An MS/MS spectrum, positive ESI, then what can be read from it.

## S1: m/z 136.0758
[59.0495,8] "C3H7O+ loss of C5H3N"
[83.0134,6]
[90.9472,5]
[91.0543,100] "C7H7+ loss of CH3NO"
[94.9364,5]
[107.0858,9]
[110.0573,5]
[136.0759,34] "precursor"
Composition C8H10NO+; not identified further. tR 65 s.

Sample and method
Sample origin: Rattus norvegicus
Mass spectrometer: maXis
This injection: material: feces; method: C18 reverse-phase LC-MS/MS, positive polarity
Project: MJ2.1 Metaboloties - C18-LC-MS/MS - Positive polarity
Tags: MJ2.1 metabolites
